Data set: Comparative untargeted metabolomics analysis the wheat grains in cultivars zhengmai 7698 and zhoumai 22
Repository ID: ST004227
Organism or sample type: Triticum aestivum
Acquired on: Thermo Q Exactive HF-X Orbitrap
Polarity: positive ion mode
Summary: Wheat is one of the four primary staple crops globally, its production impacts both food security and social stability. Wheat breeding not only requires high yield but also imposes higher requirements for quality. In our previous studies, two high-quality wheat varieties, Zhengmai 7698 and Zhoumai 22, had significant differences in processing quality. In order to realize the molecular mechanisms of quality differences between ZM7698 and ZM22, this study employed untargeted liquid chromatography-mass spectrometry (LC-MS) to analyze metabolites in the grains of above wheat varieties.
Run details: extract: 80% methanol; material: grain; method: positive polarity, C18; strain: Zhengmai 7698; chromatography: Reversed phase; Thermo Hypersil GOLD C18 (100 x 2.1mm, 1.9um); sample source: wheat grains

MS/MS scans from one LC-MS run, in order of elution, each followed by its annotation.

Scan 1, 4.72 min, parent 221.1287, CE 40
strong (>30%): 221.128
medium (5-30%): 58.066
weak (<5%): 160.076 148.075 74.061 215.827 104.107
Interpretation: Ion C12H17N2O2+, likely [M+H]+ of C12H16N2O2; structure open. Confidence 0.81.
Structure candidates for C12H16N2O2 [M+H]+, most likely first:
- 46% O=c1cccc2n1CC1CC2CN(CO)C1
- 3% C[N+]1([O-])CC2CC(C1)c1cccc(=O)n1C2
- 51% other
Peak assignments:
- 58.066 C3H8N+ (loss of C9H9NO2)
- 74.061 C3H8NO+ (loss of C9H9NO)
- 148.075 C9H10NO+ (loss of C3H7NO)
- 160.076 C10H10NO+ (loss of C2H7NO)
- 221.128 C12H17N2O2+ (precursor)

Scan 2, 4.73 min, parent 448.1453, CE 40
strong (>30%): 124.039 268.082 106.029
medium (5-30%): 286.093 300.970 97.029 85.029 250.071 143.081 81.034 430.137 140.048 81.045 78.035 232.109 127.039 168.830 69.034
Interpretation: Ion C18H26NO12+, likely [M+H]+ of C18H25NO12; structure open. Confidence 0.97.
Peak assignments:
- 69.034 C4H5O+
- 78.035 C5H4N+
- 81.034 C5H5O+
- 85.029 C4H5O2+
- 97.029 C5H5O2+
- 106.029 C6H4NO+
- 124.039 C6H6NO2+
- 127.039 C6H7O3+
- 250.071 C12H12NO5+ (loss of C6H14O7)
- 268.082 C12H14NO6+ (loss of C6H12O6)
- 286.093 C12H16NO7+ (loss of C6H10O5)
- 430.137 C18H24NO11+ (loss of H2O)

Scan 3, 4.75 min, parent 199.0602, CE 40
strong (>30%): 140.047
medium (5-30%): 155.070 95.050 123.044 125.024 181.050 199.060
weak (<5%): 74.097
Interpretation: [M+H]+ of Syringic acid (C9H10O5); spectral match. c1c(C(=O)O)cc(OC)c(O)c1OC.
Peak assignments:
- 95.050 C6H7O+ (loss of C3H4O4)
- 123.044 C7H7O2+ (loss of C2H4O3)
- 125.024 C6H5O3+ (loss of C3H6O2)
- 140.047 C7H8O3+•
- 155.070 C8H11O3+ (loss of CO2)
- 181.050 C9H9O4+ (loss of H2O)
- 199.060 C9H11O5+ (precursor)

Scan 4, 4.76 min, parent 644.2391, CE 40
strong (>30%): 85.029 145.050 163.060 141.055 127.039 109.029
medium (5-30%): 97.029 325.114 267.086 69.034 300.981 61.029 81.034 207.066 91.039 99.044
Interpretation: Ion formula C25H42NO18+; adduct and structure open. Confidence 1.00.
Peak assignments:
- 61.029 C2H5O2+
- 69.034 C4H5O+
- 81.034 C5H5O+
- 85.029 C4H5O2+
- 91.039 C3H7O3+
- 97.029 C5H5O2+
- 99.044 C5H7O2+
- 109.029 C6H5O2+
- 127.039 C6H7O3+
- 141.055 C7H9O3+
- 145.050 C6H9O4+
- 163.060 C6H11O5+
- 207.066 C11H11O4+
- 267.086 C13H15O6+
- 325.114 C12H21O10+

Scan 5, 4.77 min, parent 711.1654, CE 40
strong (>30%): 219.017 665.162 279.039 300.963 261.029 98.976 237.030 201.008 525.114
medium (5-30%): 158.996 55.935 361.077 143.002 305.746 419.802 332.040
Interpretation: No confident match or formula.

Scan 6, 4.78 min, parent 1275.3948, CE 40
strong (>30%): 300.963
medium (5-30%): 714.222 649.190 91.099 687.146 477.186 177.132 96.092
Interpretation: Unknown.

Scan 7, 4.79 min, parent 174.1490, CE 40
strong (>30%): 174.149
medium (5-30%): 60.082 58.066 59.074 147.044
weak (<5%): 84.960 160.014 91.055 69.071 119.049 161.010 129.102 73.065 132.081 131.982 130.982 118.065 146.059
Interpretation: Ion formula C9H20NO2+; adduct and structure open. Confidence 1.00.
Peak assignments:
- 58.066 C3H8N+ (loss of C6H12O2)
- 60.082 C3H10N+ (loss of C6H10O2)
- 69.071 C5H9+ (loss of C4H11NO2)
- 73.065 C4H9O+ (loss of C5H11NO)
- 91.055 C7H7+ (loss of C2H13NO2)
- 174.149 C9H20NO2+ (precursor)

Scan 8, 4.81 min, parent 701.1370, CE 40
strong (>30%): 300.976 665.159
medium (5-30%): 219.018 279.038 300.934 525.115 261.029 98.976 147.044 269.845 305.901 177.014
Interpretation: No confident match or formula.

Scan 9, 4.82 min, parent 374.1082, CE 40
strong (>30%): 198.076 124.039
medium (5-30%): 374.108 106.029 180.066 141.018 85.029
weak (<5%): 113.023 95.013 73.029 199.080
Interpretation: Ion formula C15H20NO10+; adduct and structure open. Class: Organooxygen compounds. Confidence 1.00.
Peak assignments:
- 73.029 C3H5O2+
- 85.029 C4H5O2+
- 95.013 C5H3O2+
- 106.029 C6H4NO+
- 113.023 C5H5O3+
- 124.039 C6H6NO2+
- 141.018 C6H5O4+
- 180.066 C9H10NO3+ (loss of C6H10O7)
- 198.076 C9H12NO4+ (loss of C6H8O6)
- 374.108 C15H20NO10+ (precursor)

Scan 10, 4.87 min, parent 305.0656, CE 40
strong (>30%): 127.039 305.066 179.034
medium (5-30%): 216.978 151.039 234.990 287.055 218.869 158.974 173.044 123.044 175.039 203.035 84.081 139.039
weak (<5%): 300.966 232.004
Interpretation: Ion C15H13O7+, likely [M+H]+ of C15H12O7; structure open. Confidence 0.95.
Structure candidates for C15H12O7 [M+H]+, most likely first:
- 7% O=C1c2c(O)cc(O)cc2OC(c2c(O)cccc2O)C1O
- 6% OC1=Cc2c(O)cc(O)cc2OC1(O)c1ccc(O)c(O)c1
- 4% Oc1cc(O)c2c(c1)OC1c3c(O)cc(O)cc3OC2C1O (in silico)
- 3% O=C1c2c(O)cc(O)cc2OCC1c1c(O)cc(O)cc1O (in silico)
- 80% other
Peak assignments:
- 123.044 C7H7O2+ (loss of C8H6O5)
- 127.039 C6H7O3+ (loss of C9H6O4)
- 139.039 C7H7O3+ (loss of C8H6O4)
- 151.039 C8H7O3+ (loss of C7H6O4)
- 173.044 C7H9O5+ (loss of C8H4O2)
- 175.039 C10H7O3+ (loss of C5H6O4)
- 179.034 C9H7O4+ (loss of C6H6O3)
- 203.035 C11H7O4+ (loss of C4H6O3)
- 287.055 C15H11O6+ (loss of H2O)
- 305.066 C15H13O7+ (precursor)

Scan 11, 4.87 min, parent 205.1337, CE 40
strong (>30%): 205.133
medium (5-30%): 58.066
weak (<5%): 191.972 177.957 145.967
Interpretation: Ion C12H17N2O+, likely [M+H]+ of C12H16N2O; structure open. Confidence 0.93.
Structure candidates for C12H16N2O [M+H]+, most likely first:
- 49% N-Methylcytisine, CN1CC2CC(C1)c1cccc(=O)n1C2
- 51% other
Peak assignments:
- 58.066 C3H8N+ (loss of C9H9NO)
- 205.133 C12H17N2O+ (precursor)

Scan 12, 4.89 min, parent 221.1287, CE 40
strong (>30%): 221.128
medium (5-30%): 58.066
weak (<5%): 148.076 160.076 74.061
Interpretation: Ion C12H17N2O2+, likely [M+H]+ of C12H16N2O2; structure open. Confidence 0.81.
Structure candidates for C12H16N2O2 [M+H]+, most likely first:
- 46% O=c1cccc2n1CC1CC2CN(CO)C1
- 3% C[N+]1([O-])CC2CC(C1)c1cccc(=O)n1C2
- 51% other
Peak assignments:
- 58.066 C3H8N+ (loss of C9H9NO2)
- 74.061 C3H8NO+ (loss of C9H9NO)
- 148.076 C9H10NO+ (loss of C3H7NO)
- 160.076 C10H10NO+ (loss of C2H7NO)
- 221.128 C12H17N2O2+ (precursor)

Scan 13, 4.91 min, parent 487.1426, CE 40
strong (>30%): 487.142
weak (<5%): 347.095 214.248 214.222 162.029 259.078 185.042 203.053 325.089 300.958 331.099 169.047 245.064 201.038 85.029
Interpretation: Ion C19H28NaO13+, likely [M+Na]+ of C19H28O13; structure open. Confidence 0.94.
Peak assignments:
- 85.029 C4H5O2+
- 162.029 C7H7NaO3+•
- 169.047 C6H10NaO4+
- 185.042 C6H10NaO5+
- 201.038 C6H10NaO6+
- 203.053 C6H12NaO6+
- 245.064 C8H14NaO7+
- 259.078 C9H16NaO7+
- 325.089 C13H18NaO8+ (loss of C6H10O5)
- 347.095 C12H20NaO10+ (loss of C7H8O3)
- 487.142 C19H28NaO13+ (precursor)

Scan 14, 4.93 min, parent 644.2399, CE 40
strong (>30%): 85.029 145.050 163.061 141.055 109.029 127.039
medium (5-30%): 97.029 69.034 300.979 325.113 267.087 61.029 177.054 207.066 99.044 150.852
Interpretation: Ion C25H42NO18+, likely [M+NH4]+ of C25H38O18; structure open. Confidence 0.99.
Structure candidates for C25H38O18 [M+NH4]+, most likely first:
- 7% COc1cc(O)ccc1OC1OC(COC2OC(COC3OC(CO)C(O)C(O)C3O)C(O)C(O)C2O)C(O)C(O)C1O
- 7% COc1cc(OC2OC(COC3OC(COC4OC(CO)C(O)C(O)C4O)C(O)C(O)C3O)C(O)C(O)C2O)ccc1O
- 6% COc1ccc(OC2OC(COC3OC(COC4OC(CO)C(O)C(O)C4O)C(O)C(O)C3O)C(O)C(O)C2O)cc1O
- 80% other
Peak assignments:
- 61.029 C2H5O2+
- 69.034 C4H5O+
- 85.029 C4H5O2+
- 97.029 C5H5O2+
- 99.044 C5H7O2+
- 109.029 C6H5O2+
- 127.039 C6H7O3+
- 141.055 C7H9O3+
- 145.050 C6H9O4+
- 163.061 C6H11O5+
- 177.054 C10H9O3+
- 207.066 C11H11O4+
- 267.087 C13H15O6+
- 325.113 C12H21O10+

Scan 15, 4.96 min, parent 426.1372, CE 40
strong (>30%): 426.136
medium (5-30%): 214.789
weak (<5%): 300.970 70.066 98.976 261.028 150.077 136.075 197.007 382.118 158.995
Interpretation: Unknown.

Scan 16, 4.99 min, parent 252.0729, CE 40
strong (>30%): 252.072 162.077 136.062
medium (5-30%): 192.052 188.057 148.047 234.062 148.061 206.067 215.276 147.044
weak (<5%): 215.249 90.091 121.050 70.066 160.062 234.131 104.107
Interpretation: Ion formula C9H10N5O4+; adduct and structure open. Confidence 1.00.
Peak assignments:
- 136.062 C5H6N5+ (loss of C4H4O4)
- 162.077 C7H8N5+ (loss of C2H2O4)
- 188.057 C8H6N5O+ (loss of CH2O2 + H2O)
- 192.052 C7H6N5O2+ (loss of C2H4O2)
- 206.067 C8H8N5O2+ (loss of CH2O2)
- 234.062 C9H8N5O3+ (loss of H2O)
- 252.072 C9H10N5O4+ (precursor)

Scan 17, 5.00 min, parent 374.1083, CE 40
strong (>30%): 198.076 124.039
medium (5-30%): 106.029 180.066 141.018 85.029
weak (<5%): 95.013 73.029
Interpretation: Ion formula C15H20NO10+; adduct and structure open. Confidence 1.00.
Peak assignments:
- 73.029 C3H5O2+
- 85.029 C4H5O2+
- 95.013 C5H3O2+
- 106.029 C6H4NO+
- 124.039 C6H6NO2+
- 141.018 C6H5O4+
- 180.066 C9H10NO3+ (loss of C6H10O7)
- 198.076 C9H12NO4+ (loss of C6H8O6)

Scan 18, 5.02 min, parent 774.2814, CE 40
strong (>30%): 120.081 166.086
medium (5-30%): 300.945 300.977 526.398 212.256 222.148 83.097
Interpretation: Unknown.

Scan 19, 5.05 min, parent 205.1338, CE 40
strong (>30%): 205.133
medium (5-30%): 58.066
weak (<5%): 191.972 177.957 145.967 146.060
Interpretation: Ion C12H17N2O+, likely [M+H]+ of C12H16N2O; structure open. Confidence 0.93.
Structure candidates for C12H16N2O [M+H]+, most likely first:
- 49% N-Methylcytisine, CN1CC2CC(C1)c1cccc(=O)n1C2
- 51% other
Peak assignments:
- 58.066 C3H8N+ (loss of C9H9NO)
- 146.060 C9H8NO+ (loss of C3H9N)
- 205.133 C12H17N2O+ (precursor)

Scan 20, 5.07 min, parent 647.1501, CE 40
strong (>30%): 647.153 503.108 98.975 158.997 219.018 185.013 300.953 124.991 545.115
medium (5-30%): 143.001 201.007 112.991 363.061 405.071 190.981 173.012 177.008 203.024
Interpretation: Unknown.

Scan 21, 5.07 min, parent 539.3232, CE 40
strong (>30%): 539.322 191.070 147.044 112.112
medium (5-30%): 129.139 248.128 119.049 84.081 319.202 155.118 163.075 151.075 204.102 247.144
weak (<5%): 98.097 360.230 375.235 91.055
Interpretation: Ion C30H43N4O5+, likely [M+H]+ of C30H42N4O5; structure open. Confidence 0.95.
Structure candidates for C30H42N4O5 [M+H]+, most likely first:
- 13% COc1ccc(C=CC(=O)N2CCCCNCCCNC(c3ccc(O)cc3)CC(=O)NCCC2)cc1OC (in silico)
- 87% other
Peak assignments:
- 84.081 C5H10N+
- 91.055 C7H7+
- 98.097 C6H12N+
- 112.112 C7H14N+
- 119.049 C8H7O+
- 129.139 C7H17N2+
- 147.044 C9H7O2+
- 151.075 C9H11O2+
- 155.118 C8H15N2O+
- 163.075 C10H11O2+
- 191.070 C11H11O3+
- 204.102 C12H14NO2+
- 247.144 C14H19N2O2+
- 248.128 C14H18NO3+
- 319.202 C18H27N2O3+
- 360.230 C20H30N3O3+ (loss of C10H13NO2)
- 539.322 C30H43N4O5+ (precursor)

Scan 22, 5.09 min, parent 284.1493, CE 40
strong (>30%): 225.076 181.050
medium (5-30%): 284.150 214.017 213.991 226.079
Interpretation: Ion C14H22NO5+, likely [M]+ of C14H22NO5; structure open. Confidence 0.96.
Structure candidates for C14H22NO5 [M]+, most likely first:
- 15% COc1cc(C(=O)OCC[N+](C)(C)C)cc(OC)c1O (in silico)
- 85% other
Peak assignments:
- 181.050 C9H9O4+ (loss of C5H13NO)
- 225.076 C11H13O5+ (loss of C3H9N)
- 284.150 C14H22NO5+ (precursor)

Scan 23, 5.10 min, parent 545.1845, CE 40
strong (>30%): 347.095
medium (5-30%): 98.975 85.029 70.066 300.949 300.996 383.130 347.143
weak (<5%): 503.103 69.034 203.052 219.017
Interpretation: Ion C22H34NaO14+, likely [M+Na]+ of C22H34O14; structure open. Confidence 0.91.
Peak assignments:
- 69.034 C4H5O+
- 85.029 C4H5O2+
- 203.052 C6H12NaO6+
- 347.095 C12H20NaO10+ (loss of C10H14O4)

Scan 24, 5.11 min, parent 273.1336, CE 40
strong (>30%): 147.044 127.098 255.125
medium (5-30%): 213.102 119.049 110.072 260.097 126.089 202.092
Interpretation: Ion C14H17N4O2+, likely [M+H]+ of C14H16N4O2; structure open. Class: Cinnamic acids and derivatives. Confidence 0.97.
Peak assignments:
- 110.072 C5H8N3+ (loss of C9H9NO2)
- 119.049 C8H7O+ (loss of C6H10N4O)
- 127.098 C5H11N4+ (loss of C9H6O2)
- 147.044 C9H7O2+ (loss of C5H10N4)
- 213.102 C13H13N2O+ (loss of CH4N2O)
- 255.125 C14H15N4O+ (loss of H2O)

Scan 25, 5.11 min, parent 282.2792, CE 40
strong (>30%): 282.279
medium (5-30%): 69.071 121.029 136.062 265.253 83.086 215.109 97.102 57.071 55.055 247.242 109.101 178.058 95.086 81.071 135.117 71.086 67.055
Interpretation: Ion formula C18H36NO+; adduct and structure open. May be an in-source fragment. Confidence 1.00.
Peak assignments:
- 55.055 C4H7+
- 57.071 C4H9+
- 67.055 C5H7+
- 69.071 C5H9+
- 71.086 C5H11+
- 81.071 C6H9+
- 83.086 C6H11+ (loss of C12H25NO)
- 95.086 C7H11+ (loss of C11H25NO)
- 97.102 C7H13+ (loss of C11H23NO)
- 109.101 C8H13+ (loss of C10H23NO)
- 135.117 C10H15+ (loss of C8H21NO)
- 247.242 C18H31+ (loss of H2O + NH3)
- 265.253 C18H33O+ (loss of NH3)
- 282.279 C18H36NO+ (precursor)

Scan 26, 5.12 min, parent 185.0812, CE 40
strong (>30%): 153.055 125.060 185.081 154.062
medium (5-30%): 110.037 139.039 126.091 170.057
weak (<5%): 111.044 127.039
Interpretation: [M+H]+, C9H12O4, O(C)c1c(OC)cc(O)cc1OC, 3,4,5-Trimethoxyphenol [level 2].
Peak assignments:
- 110.037 C6H6O2+•
- 111.044 C6H7O2+ (loss of C3H6O2)
- 125.060 C7H9O2+ (loss of C2H4O2)
- 127.039 C6H7O3+ (loss of C3H6O)
- 139.039 C7H7O3+ (loss of C2H6O)
- 153.055 C8H9O3+ (loss of CH4O)
- 154.062 C8H10O3+•
- 185.081 C9H13O4+ (precursor)

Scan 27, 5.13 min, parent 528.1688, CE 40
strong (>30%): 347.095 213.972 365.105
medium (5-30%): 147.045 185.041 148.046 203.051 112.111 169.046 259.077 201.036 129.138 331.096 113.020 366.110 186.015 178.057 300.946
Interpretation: Ion C21H31NNaO13+, likely [M+Na]+ of C21H31NO13; structure open. Confidence 0.93.
Peak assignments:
- 113.020 C3H6NaO3+
- 147.045 C9H7O2+
- 213.972 C5H3NaO8+•
- 259.077 C18H11O2+
- 347.095 C12H20NaO10+ (loss of C9H11NO3)
- 365.105 C12H22NaO11+ (loss of C9H9NO2)

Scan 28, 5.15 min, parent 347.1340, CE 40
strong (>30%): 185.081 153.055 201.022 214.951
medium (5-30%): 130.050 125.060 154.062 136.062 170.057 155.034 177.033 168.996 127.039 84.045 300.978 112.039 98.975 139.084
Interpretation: Ion formula C15H23O9+; adduct and structure open. Confidence 0.98.
Peak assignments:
- 125.060 C7H9O2+
- 127.039 C6H7O3+
- 153.055 C8H9O3+ (loss of C7H14O6)
- 154.062 C8H10O3+•
- 155.034 C7H7O4+ (loss of C8H16O5)
- 170.057 C8H10O4+•
- 185.081 C9H13O4+ (loss of C6H10O5)

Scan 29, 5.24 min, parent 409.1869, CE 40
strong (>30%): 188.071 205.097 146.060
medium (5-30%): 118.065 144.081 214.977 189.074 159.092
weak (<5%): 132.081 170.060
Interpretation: Ion formula C22H25N4O4+; adduct and structure open. Confidence 0.99.
Peak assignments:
- 118.065 C8H8N+
- 132.081 C9H10N+
- 144.081 C10H10N+
- 146.060 C9H8NO+
- 159.092 C10H11N2+
- 170.060 C11H8NO+
- 188.071 C11H10NO2+
- 205.097 C11H13N2O2+
